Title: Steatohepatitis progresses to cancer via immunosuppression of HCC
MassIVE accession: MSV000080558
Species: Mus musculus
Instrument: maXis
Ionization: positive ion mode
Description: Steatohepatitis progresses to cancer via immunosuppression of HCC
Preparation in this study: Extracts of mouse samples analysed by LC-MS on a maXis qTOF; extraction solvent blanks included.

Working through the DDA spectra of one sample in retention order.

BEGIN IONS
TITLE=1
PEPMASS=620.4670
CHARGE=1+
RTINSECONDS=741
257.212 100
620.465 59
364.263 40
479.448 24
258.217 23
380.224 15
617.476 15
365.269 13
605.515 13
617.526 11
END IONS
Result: Likely formula C33H66NO7P ([M+H]+, ion C33H67NO7P+). Likely class: Glycerophospholipids. Estimated probability 0.95.

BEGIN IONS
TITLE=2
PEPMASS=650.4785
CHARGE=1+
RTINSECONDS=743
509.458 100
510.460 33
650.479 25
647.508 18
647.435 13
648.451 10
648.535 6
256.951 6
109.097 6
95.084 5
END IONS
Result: Lipid: PE 29:0 (C34H68NO8P, [M+H]+).

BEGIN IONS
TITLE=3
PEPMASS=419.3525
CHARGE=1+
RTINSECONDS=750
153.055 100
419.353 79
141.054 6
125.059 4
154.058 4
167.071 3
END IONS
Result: Likely formula C27H46O3 ([M+H]+, ion C27H47O3+). Estimated probability 0.91.
Chance of each structure for C27H46O3 [M+H]+: 0.08 CCCCCCCCCCCCCCCCCCCCC1=CC(=O)C=C(OC)C1=O (in silico); 0.04 COc1c(O)cc(O)cc1CCC(C)CCCC(C)CCCC(C)CCC=C(C)C; 0.88 something else

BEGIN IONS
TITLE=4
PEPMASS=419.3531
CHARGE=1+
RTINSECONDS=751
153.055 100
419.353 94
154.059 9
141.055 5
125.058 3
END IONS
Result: Likely formula C27H46O3 ([M+H]+, ion C27H47O3+). Estimated probability 0.91.
Chance of each structure for C27H46O3 [M+H]+: 0.08 CCCCCCCCCCCCCCCCCCCCC1=CC(=O)C=C(OC)C1=O (in silico); 0.04 COc1c(O)cc(O)cc1CCC(C)CCCC(C)CCCC(C)CCC=C(C)C; 0.88 something else

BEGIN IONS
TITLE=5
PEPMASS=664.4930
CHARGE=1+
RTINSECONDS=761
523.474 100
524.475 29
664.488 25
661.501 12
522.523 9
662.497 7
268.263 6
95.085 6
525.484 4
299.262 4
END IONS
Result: Level 3: PE 30:0 | C35H70NO8P | [M+H]+.

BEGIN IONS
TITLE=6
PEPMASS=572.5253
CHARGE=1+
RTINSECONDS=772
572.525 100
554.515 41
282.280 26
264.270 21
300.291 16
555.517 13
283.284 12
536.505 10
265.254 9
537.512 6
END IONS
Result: Likely formula C34H69NO5 ([M+H]+, ion C34H70NO5+). Estimated probability 0.98.

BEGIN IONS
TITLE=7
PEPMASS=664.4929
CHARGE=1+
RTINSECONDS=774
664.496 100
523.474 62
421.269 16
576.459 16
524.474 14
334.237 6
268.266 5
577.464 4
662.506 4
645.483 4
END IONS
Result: PE 30:0, C35H70NO8P, [M+H]+; phosphatidylethanolamine by its class-specific fragments.

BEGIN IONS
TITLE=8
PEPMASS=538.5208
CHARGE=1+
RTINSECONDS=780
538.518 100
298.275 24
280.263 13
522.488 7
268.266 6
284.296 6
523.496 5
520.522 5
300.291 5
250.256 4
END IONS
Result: Composition C34H68NO3+; not identified further. Estimated probability 0.90.

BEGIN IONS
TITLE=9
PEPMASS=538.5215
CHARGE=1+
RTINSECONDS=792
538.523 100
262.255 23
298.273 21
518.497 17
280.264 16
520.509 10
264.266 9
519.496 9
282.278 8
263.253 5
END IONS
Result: Cer 34:1;O2, C34H67NO3, [M+H]+; ceramide by its class-specific fragments.

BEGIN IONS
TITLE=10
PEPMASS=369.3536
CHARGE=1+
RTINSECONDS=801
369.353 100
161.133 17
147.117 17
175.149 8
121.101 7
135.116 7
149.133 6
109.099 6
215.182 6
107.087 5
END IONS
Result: Composition C27H45+; not identified further. Estimated probability 1.00.

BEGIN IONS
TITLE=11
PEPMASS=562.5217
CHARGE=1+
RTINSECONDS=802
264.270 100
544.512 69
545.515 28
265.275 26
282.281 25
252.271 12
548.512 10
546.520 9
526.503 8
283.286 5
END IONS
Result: [M+H]+ of Cer 18:1;O2/18:2, C36H67NO3 (rule-based lipid annotation).

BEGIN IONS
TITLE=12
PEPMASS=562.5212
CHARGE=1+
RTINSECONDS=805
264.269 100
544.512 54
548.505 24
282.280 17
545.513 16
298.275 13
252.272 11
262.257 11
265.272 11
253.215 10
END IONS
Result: [M+H]+ of Cer 18:1;O2/18:2, C36H67NO3 (rule-based lipid annotation). Double-bond positions are not determined.

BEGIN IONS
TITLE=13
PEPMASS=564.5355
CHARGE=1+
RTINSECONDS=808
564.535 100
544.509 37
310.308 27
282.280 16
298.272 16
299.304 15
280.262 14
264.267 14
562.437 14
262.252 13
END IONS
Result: Lipid: Cer 36:2;O2 (C36H69NO3, [M+H]+).

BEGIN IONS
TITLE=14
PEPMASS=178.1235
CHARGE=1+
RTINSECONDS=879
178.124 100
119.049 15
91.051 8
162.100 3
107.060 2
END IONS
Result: Composition C11H16NO+; not identified further. Estimated probability 1.00.
